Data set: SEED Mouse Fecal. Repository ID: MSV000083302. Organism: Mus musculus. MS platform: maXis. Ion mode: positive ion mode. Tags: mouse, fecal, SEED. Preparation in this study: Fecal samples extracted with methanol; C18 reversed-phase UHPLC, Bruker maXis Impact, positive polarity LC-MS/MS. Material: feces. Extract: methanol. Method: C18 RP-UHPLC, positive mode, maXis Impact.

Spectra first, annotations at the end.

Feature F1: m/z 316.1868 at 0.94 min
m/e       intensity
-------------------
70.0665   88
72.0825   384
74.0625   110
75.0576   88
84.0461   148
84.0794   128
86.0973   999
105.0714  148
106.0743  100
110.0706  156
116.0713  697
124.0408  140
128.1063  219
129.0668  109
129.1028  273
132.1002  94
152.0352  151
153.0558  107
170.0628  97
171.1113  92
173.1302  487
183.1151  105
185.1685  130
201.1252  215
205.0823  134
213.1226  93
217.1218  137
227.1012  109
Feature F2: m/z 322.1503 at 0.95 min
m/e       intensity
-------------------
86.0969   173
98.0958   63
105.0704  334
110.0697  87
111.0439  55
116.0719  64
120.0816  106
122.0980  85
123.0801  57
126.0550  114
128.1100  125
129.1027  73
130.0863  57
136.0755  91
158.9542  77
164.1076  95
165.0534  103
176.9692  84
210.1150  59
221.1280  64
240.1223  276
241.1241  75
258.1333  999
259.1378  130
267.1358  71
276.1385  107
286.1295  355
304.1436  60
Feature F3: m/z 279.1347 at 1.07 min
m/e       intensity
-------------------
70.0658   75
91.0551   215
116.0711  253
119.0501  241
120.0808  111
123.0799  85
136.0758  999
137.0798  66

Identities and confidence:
F1 (316.1868): Main product ions: 201.1252 C9H17N2O3+, 173.1302 C8H17N2O2+, 129.1028 C6H13N2O+, 128.1063 C7H14NO+, 116.0713 C5H10NO2+, 86.0973 C5H12N+. Likely formula C14H25N3O5 ([M+H]+, ion C14H26N3O5+).
Possible structures for C14H25N3O5 [M+H]+ (probability): Val-Thr-Pro, CC(C)C(N)C(=O)NC(C(=O)N1CCCC1C(=O)O)C(C)O, p=0.08; Thr-Val-Pro, CC(C)C(NC(=O)C(N)C(C)O)C(=O)N1CCCC1C(=O)O, p=0.06; Ser-Ile-Pro, CCC(C)C(NC(=O)C(N)CO)C(=O)N1CCCC1C(=O)O, p=0.04; Ser-Leu-Pro, CC(C)CC(NC(=O)C(N)CO)C(=O)N1CCCC1C(=O)O, p=0.04; Leu-Ser-Pro, CC(C)CC(N)C(=O)NC(CO)C(=O)N1CCCC1C(=O)O, p=0.03; something else, p=0.75
F2 (322.1503): The ion is C13H24NO8+.
F3 (279.1347): Characteristic ions: 136.0758 tyrosine immonium, 91.0551 benzyl/tropylium. Formula C14H18N2O4, ion [M+H]+. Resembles tyrosyl-proline (NC(Cc1ccc(O)cc1)C(=O)N1CCCC1C(=O)O) but not peak for peak; possibly an isomer.
